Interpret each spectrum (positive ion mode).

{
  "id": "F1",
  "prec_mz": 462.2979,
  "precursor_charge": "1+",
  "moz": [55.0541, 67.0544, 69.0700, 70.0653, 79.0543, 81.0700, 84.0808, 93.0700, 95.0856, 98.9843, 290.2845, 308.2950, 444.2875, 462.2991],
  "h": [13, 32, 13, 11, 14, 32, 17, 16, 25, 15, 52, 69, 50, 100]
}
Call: The ion is C23H45NO6P+. RT 2.9 min.
Fragment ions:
  55.0541: C4H7+
  67.0544: C5H7+
  69.0700: C5H9+
  70.0653: C4H8N+
  79.0543: C6H7+
  81.0700: C6H9+
  84.0808: C5H10N+
  93.0700: C7H9+
  95.0856: C7H11+
  98.9843: H4O4P+
  290.2845: C20H36N+
  308.2950: C20H38NO+
  444.2875: C23H43NO5P+ (loss of H2O)
  462.2991: C23H45NO6P+ precursor

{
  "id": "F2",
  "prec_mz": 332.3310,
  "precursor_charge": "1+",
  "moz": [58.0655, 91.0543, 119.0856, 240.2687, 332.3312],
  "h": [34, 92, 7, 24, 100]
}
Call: The ion is C23H42N+. RT 3.0 min.
Fragment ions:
  58.0655: C3H8N+
  91.0543: C7H7+
  119.0856: C9H11+
  240.2687: C16H34N+ (loss of C7H8)
  332.3312: C23H42N+ precursor

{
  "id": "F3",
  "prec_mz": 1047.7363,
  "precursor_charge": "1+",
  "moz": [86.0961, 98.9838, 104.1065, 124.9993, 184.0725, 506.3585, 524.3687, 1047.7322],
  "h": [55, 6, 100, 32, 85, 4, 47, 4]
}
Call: The ion is C52H109N2O14P2+. RT 3.0 min.
Fragment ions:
  86.0961: C5H12N+
  98.9838: H4O4P+
  104.1065: C5H14NO+
  124.9993: C2H6O4P+
  184.0725: C5H15NO4P+
  1047.7322: C52H109N2O14P2+ precursor

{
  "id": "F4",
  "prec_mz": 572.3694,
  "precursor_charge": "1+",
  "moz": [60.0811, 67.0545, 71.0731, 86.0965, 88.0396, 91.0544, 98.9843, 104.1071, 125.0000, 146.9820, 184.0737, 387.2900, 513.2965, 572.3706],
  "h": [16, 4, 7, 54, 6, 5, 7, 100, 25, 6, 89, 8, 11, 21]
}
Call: Lipid LPC 20:1 (C28H56NO7P, [M+Na]+); chains and positions are not fixed. This ion alone may not settle the call. RT 3.1 min.
Fragment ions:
  60.0811: C3H10N+
  67.0545: C5H7+
  86.0965: C5H12N+
  88.0396: C3H6NO2+
  91.0544: C7H7+
  104.1071: C5H14NO+
  146.9820: C2H5NaO4P+
  387.2900: C25H39O3+
  513.2965: C25H47NaO7P+ (loss of C3H9N)
  572.3706: C28H56NNaO7P+ precursor

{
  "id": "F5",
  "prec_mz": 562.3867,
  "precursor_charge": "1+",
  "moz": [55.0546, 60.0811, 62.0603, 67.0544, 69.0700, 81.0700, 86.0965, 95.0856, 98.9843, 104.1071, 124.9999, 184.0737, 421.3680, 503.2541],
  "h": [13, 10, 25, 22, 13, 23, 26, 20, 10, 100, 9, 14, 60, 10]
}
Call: The ion is C29H57NO7P+. RT 3.2 min.
Fragment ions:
  55.0546: C4H7+
  60.0811: C3H10N+
  62.0603: C2H8NO+
  67.0544: C5H7+
  69.0700: C5H9+
  81.0700: C6H9+
  86.0965: C5H12N+
  95.0856: C7H11+
  98.9843: H4O4P+
  104.1071: C5H14NO+
  124.9999: C2H6O4P+
  184.0737: C5H15NO4P+
  421.3680: C27H49O3+

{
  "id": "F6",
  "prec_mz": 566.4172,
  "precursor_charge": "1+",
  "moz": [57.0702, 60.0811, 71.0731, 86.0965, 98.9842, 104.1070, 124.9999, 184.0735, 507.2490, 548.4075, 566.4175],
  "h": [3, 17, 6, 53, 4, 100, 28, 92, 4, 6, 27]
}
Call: [M+H]+ of LPC 21:0, C29H60NO7P (rule-based lipid annotation). RT 3.2 min.
Fragment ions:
  60.0811: C3H10N+
  86.0965: C5H12N+
  104.1070: C5H14NO+
  124.9999: C2H6O4P+
  184.0735: C5H15NO4P+
  548.4075: C29H59NO6P+ (loss of H2O)
  566.4175: C29H61NO7P+ precursor

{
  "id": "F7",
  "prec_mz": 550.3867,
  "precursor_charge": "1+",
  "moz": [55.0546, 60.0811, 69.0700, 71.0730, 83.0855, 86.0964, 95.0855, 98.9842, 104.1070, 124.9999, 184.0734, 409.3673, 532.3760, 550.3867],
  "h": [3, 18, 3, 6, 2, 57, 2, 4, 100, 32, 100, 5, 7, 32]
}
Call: The ion is C28H57NO7P+. Likely class: Glycerophospholipids. RT 3.2 min.
Fragment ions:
  60.0811: C3H10N+
  86.0964: C5H12N+
  98.9842: H4O4P+
  104.1070: C5H14NO+
  124.9999: C2H6O4P+
  184.0734: C5H15NO4P+
  409.3673: C26H49O3+
  532.3760: C28H55NO6P+ (loss of H2O)
  550.3867: C28H57NO7P+ precursor

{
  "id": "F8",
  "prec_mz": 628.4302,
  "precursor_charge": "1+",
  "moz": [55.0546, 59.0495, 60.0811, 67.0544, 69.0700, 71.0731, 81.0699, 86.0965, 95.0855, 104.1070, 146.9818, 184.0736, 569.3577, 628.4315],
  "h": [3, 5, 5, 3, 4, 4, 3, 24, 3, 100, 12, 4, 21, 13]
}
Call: Lipid LPC 24:1 (C32H64NO7P, [M+Na]+); chains and positions are not fixed. RT 3.3 min.
Fragment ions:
  59.0495: C3H7O+
  60.0811: C3H10N+
  86.0965: C5H12N+
  104.1070: C5H14NO+
  146.9818: C2H5NaO4P+
  569.3577: C29H55NaO7P+ (loss of C3H9N)
  628.4315: C32H64NNaO7P+ precursor

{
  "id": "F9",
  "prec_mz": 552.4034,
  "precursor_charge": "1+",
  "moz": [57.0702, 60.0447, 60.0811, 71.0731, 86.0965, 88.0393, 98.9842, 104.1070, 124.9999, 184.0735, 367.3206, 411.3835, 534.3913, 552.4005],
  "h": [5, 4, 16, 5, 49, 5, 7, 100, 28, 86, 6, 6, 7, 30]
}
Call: The ion is C28H59NO7P+. Likely class: Glycerophospholipids. RT 3.4 min.
Fragment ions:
  57.0702: C4H9+
  60.0447: C2H6NO+
  60.0811: C3H10N+
  86.0965: C5H12N+
  88.0393: C3H6NO2+
  98.9842: H4O4P+
  104.1070: C5H14NO+
  124.9999: C2H6O4P+
  184.0735: C5H15NO4P+
  367.3206: C23H43O3+
  411.3835: C26H51O3+
  534.3913: C28H57NO6P+ (loss of H2O)
  552.4005: C28H59NO7P+ precursor

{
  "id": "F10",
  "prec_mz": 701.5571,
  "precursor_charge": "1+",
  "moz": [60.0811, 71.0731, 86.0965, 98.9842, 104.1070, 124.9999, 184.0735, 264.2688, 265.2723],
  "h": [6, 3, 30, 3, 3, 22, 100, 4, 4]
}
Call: SM 34:2;O2, C39H77N2O6P, [M+H]+; sphingomyelin by its class-specific fragments. RT 3.6 min.
Fragment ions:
  60.0811: C3H10N+
  86.0965: C5H12N+
  124.9999: C2H6O4P+
  184.0735: C5H15NO4P+

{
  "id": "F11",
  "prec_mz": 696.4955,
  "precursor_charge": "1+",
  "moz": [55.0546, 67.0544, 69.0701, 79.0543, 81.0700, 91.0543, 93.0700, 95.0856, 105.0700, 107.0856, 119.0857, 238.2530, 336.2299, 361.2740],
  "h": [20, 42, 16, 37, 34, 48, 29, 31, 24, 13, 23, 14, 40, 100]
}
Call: The ion is C39H71NO7P+. RT 3.6 min.
Fragment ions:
  55.0546: C4H7+
  67.0544: C5H7+
  69.0701: C5H9+
  79.0543: C6H7+
  81.0700: C6H9+
  91.0543: C7H7+
  93.0700: C7H9+
  95.0856: C7H11+
  105.0700: C8H9+
  107.0856: C8H11+
  119.0857: C9H11+
  238.2530: C16H32N+
  336.2299: C16H35NO4P+
  361.2740: C23H37O3+

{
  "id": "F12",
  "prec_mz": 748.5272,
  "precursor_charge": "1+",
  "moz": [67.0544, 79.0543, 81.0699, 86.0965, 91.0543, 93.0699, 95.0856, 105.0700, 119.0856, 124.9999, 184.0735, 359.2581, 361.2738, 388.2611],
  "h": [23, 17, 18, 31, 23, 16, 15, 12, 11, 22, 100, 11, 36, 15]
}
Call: The ion is C43H75NO7P+. RT 3.7 min.
Fragment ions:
  67.0544: C5H7+
  79.0543: C6H7+
  81.0699: C6H9+
  86.0965: C5H12N+
  91.0543: C7H7+
  93.0699: C7H9+
  95.0856: C7H11+
  105.0700: C8H9+
  119.0856: C9H11+
  124.9999: C2H6O4P+
  184.0735: C5H15NO4P+
  359.2581: C23H35O3+
  361.2738: C23H37O3+
  388.2611: C20H39NO4P+

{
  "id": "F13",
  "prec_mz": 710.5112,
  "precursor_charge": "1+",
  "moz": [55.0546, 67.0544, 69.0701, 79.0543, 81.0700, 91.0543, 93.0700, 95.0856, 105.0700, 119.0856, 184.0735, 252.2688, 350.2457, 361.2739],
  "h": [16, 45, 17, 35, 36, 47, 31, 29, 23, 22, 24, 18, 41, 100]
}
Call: The ion is C40H73NO7P+. RT 3.7 min.
Fragment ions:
  55.0546: C4H7+
  67.0544: C5H7+
  69.0701: C5H9+
  79.0543: C6H7+
  81.0700: C6H9+
  91.0543: C7H7+
  93.0700: C7H9+
  95.0856: C7H11+
  105.0700: C8H9+
  119.0856: C9H11+
  184.0735: C5H15NO4P+
  252.2688: C17H34N+
  350.2457: C17H37NO4P+
  361.2739: C23H37O3+

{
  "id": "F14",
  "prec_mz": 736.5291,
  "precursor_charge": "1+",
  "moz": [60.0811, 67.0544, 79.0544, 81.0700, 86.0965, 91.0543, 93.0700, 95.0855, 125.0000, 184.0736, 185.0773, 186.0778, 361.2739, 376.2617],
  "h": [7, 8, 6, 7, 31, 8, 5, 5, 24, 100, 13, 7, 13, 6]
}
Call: [M+H]+ of PC O-34:6, C42H74NO7P (rule-based lipid annotation). Only the total of carbons and double bonds is known. RT 3.8 min.
Fragment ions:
  60.0811: C3H10N+
  67.0544: C5H7+
  79.0544: C6H7+
  81.0700: C6H9+
  86.0965: C5H12N+
  91.0543: C7H7+
  93.0700: C7H9+
  95.0855: C7H11+
  125.0000: C2H6O4P+
  184.0736: C5H15NO4P+
  361.2739: C23H37O3+
  376.2617: C19H39NO4P+

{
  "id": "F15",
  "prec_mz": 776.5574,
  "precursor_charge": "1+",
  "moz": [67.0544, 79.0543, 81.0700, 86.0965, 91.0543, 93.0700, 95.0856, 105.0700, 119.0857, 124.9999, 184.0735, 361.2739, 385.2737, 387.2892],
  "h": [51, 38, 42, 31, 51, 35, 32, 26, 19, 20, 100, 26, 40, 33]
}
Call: The ion is C45H79NO7P+. Likely class: Glycerophospholipids. RT 3.9 min.
Fragment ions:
  67.0544: C5H7+
  79.0543: C6H7+
  81.0700: C6H9+
  86.0965: C5H12N+
  91.0543: C7H7+
  93.0700: C7H9+
  95.0856: C7H11+
  105.0700: C8H9+
  119.0857: C9H11+
  124.9999: C2H6O4P+
  184.0735: C5H15NO4P+
  361.2739: C23H37O3+
  385.2737: C25H37O3+
  387.2892: C25H39O3+

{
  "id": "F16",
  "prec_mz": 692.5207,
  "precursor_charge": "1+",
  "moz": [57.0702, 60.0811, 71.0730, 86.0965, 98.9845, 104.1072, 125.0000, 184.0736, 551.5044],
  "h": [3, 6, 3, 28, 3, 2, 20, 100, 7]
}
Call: The ion is C37H75NO8P+. RT 4.0 min.
Fragment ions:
  60.0811: C3H10N+
  86.0965: C5H12N+
  125.0000: C2H6O4P+
  184.0736: C5H15NO4P+
  551.5044: C35H67O4+

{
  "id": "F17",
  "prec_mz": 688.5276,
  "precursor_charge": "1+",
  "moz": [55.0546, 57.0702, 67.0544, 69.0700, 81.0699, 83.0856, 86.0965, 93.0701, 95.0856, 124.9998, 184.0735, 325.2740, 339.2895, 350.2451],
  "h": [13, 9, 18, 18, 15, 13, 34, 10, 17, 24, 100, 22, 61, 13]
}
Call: Lipid: PC O-30:2 (C38H74NO7P, [M+H]+). RT 4.1 min.
Fragment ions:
  55.0546: C4H7+
  57.0702: C4H9+
  67.0544: C5H7+
  69.0700: C5H9+
  81.0699: C6H9+
  83.0856: C6H11+
  86.0965: C5H12N+
  93.0701: C7H9+
  95.0856: C7H11+
  124.9998: C2H6O4P+
  184.0735: C5H15NO4P+
  325.2740: C20H37O3+
  339.2895: C21H39O3+
  350.2451: C17H37NO4P+

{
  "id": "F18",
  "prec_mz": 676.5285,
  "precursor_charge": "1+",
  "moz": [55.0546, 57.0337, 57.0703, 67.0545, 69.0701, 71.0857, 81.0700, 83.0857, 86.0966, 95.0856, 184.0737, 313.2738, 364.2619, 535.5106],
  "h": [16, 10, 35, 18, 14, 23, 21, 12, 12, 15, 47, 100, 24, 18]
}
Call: The ion is C37H75NO7P+. RT 4.3 min.
Fragment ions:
  55.0546: C4H7+
  57.0337: C3H5O+
  57.0703: C4H9+
  67.0545: C5H7+
  69.0701: C5H9+
  71.0857: C5H11+
  81.0700: C6H9+
  83.0857: C6H11+
  86.0966: C5H12N+
  95.0856: C7H11+
  184.0737: C5H15NO4P+
  313.2738: C19H37O3+
  364.2619: C18H39NO4P+
  535.5106: C35H67O3+

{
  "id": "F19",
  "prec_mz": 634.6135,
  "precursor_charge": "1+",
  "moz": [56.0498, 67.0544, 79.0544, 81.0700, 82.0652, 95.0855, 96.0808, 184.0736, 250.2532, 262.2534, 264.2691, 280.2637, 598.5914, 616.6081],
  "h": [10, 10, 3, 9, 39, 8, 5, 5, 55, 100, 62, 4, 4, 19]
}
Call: Ion C41H80NO3+, likely [M+H]+ of C41H79NO3; structure open. RT 4.5 min.
Fragment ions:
  56.0498: C3H6N+
  67.0544: C5H7+
  81.0700: C6H9+
  82.0652: C5H8N+
  95.0855: C7H11+
  96.0808: C6H10N+
  250.2532: C17H32N+
  262.2534: C18H32N+
  264.2691: C18H34N+
  280.2637: C18H34NO+

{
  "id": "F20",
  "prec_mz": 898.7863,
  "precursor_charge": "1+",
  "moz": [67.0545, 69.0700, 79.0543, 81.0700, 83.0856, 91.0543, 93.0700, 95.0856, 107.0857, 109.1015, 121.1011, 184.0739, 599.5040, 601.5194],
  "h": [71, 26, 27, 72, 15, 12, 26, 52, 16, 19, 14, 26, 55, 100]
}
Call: The ion is C57H104NO6+. RT 4.7 min.
Fragment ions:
  67.0545: C5H7+
  69.0700: C5H9+
  79.0543: C6H7+
  81.0700: C6H9+
  83.0856: C6H11+
  91.0543: C7H7+
  93.0700: C7H9+
  95.0856: C7H11+
  107.0857: C8H11+
  109.1015: C8H13+
  121.1011: C9H13+
  184.0739: C9H12O4+•
  599.5040: C39H67O4+
  601.5194: C39H69O4+

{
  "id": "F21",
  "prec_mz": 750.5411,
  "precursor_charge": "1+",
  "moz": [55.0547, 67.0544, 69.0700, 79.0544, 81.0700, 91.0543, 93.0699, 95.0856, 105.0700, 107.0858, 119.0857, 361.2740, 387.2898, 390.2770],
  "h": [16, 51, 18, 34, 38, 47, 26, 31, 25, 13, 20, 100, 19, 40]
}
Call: The ion is C41H78NNaO7P+. This ion alone may not settle the call. RT 5.0 min.
Fragment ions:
  55.0547: C4H7+
  67.0544: C5H7+
  69.0700: C5H9+
  79.0544: C6H7+
  81.0700: C6H9+
  91.0543: C7H7+
  93.0699: C7H9+
  95.0856: C7H11+
  105.0700: C8H9+
  107.0858: C8H11+
  119.0857: C9H11+
  361.2740: C23H37O3+
  387.2898: C25H39O3+

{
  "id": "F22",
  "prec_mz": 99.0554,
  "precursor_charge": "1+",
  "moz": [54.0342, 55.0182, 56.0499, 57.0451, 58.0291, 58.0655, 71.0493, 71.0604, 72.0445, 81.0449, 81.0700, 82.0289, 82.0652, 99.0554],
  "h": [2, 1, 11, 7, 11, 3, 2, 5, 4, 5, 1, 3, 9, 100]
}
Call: The ion is C4H7N2O+. RT 5.6 min.
Fragment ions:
  54.0342: C3H4N+ (loss of CH3NO)
  55.0182: C3H3O+ (loss of CH4N2)
  56.0499: C3H6N+ (loss of HNCO)
  57.0451: C2H5N2+ (loss of C2H2O)
  58.0291: C2H4NO+ (loss of C2H3N)
  71.0604: C3H7N2+ (loss of CO)
  72.0445: C3H6NO+ (loss of HCN)
  81.0449: C4H5N2+ (loss of H2O)
  82.0289: C4H4NO+ (loss of NH3)
  99.0554: C4H7N2O+ precursor

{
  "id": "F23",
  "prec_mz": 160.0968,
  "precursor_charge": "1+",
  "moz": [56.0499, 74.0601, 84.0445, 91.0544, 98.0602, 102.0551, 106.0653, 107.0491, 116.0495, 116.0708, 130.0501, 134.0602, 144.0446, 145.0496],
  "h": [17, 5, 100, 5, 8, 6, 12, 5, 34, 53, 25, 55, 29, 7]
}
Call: The ion is C7H14NO3+. RT 5.8 min.
Fragment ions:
  56.0499: C3H6N+
  74.0601: C3H8NO+ (loss of C4H6O2)
  84.0445: C4H6NO+ (loss of C3H8O2)
  98.0602: C5H8NO+ (loss of C2H6O2)
  102.0551: C4H8NO2+ (loss of C3H6O)
  106.0653: C7H8N+ (loss of 3 H2O)
  107.0491: C7H7O+ (loss of 2 H2O + NH3)
  116.0708: C5H10NO2+ (loss of C2H4O)
  130.0501: C5H8NO3+ (loss of C2H6)

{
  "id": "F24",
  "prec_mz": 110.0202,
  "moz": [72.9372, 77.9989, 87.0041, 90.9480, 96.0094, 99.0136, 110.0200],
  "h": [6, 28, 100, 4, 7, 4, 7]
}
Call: Unknown. RT 5.8 min.

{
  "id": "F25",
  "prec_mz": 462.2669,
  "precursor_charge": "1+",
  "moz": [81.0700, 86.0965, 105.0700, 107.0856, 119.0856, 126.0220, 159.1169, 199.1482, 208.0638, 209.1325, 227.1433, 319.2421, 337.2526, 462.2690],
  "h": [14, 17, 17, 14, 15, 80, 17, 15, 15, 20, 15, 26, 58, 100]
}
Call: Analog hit: (((7a,12b)-7,12-dihydroxy-24-oxocholan-24-yl)amino)ethanesulfonic acid | CC(CCC(=O)NCCS(=O)(=O)O)C1CCC2C3C(O)CC4CCCCC4(C)C3CC(O)C12C | [M+H-2H2O]+ | delta -2.0157 | -H2. That gives C26H40NO4S+. The scaffold is a hypothesis. RT 5.8 min.
Fragment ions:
  81.0700: C6H9+
  105.0700: C8H9+
  107.0856: C8H11+
  119.0856: C9H11+
  126.0220: C2H8NO3S+
  159.1169: C12H15+
  199.1482: C15H19+
  208.0638: C7H14NO4S+
  209.1325: C16H17+
  227.1433: C16H19O+
  319.2421: C24H31+
  337.2526: C24H33O+
  462.2690: C26H40NO4S+ precursor

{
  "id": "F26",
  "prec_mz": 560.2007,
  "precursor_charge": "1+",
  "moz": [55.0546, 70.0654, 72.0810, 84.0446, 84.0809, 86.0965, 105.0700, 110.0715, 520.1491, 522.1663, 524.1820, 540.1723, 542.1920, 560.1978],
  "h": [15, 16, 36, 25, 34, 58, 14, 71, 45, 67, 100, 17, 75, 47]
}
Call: Ion C29H25F3N7O2+; neutral C29H24F3N7O2, RDBE 20; structure open. RT 5.9 min.
Fragment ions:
  55.0546: C4H7+
  70.0654: C4H8N+
  72.0810: C4H10N+
  84.0446: C4H6NO+
  84.0809: C5H10N+
  86.0965: C5H12N+
  105.0700: C8H9+
  110.0715: C5H8N3+
  524.1820: C29H21F3N7+ (loss of 2 H2O)
  542.1920: C29H23F3N7O+ (loss of H2O)
  560.1978: C29H25F3N7O2+ precursor

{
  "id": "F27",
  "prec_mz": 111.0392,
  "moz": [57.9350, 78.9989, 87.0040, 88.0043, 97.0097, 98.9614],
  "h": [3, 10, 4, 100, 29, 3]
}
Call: Unknown. RT 5.9 min.

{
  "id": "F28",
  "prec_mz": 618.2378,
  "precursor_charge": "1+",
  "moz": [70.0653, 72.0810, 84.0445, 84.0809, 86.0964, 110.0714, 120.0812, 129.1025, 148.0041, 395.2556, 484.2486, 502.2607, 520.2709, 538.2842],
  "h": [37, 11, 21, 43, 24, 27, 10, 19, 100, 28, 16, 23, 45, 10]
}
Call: Ion C26H45NNaO10S2+, likely [M+Na]+ of C26H45NO10S2; structure open. RT 6.1 min.
Fragment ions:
  70.0653: C4H8N+
  72.0810: C4H10N+
  84.0445: C4H6NO+
  84.0809: C5H10N+
  86.0964: C5H12N+
  120.0812: C8H10N+
  148.0041: C2H7NNaO3S+
  520.2709: C26H43NNaO6S+ (loss of H2O4S)
Ranked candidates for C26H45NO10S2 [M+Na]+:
  3-Sulfocholyltaurine, CC(CCC(=O)NCCS(=O)(=O)O)C1CCC2C3C(O)CC4CC(OS(=O)(=O)O)CCC4(C)C3CC(O)C12C, p=0.08
  CC(CCC(=O)NCCS(=O)(=O)O)C1CCC2C3C(OS(=O)(=O)O)C(O)C4CC(O)CCC4(C)C3CCC12C, p=0.03
  other, p=0.89

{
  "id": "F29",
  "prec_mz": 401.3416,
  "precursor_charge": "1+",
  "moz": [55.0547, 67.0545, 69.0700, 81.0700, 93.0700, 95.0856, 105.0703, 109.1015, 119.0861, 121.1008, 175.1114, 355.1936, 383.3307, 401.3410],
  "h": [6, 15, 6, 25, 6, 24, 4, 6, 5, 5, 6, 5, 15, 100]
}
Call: C27H44O2, [M+H]+: 7-Oxocholesterol or an isomer (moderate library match). CC(C)CCCC(C)C1CCC2C3C(=O)C=C4CC(O)CCC4(C)C3CCC12C. RT 6.6 min.
Fragment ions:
  55.0547: C4H7+
  67.0545: C5H7+
  69.0700: C5H9+
  81.0700: C6H9+
  93.0700: C7H9+
  95.0856: C7H11+
  105.0703: C8H9+
  109.1015: C8H13+
  119.0861: C9H11+
  121.1008: C9H13+
  175.1114: C12H15O+
  383.3307: C27H43O+ (loss of H2O)
  401.3410: C27H45O2+ precursor

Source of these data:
Organism: Mus musculus
Mass spectrometer: Q Exactive
Health: healthy
Setting: 2.5 cm from anus
Method: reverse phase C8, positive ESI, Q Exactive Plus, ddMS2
Time: 12 days post infection
Treatment: uninfected control
Material: large intestine tissue
Study: Mice GIMap Large-Intestine Positive
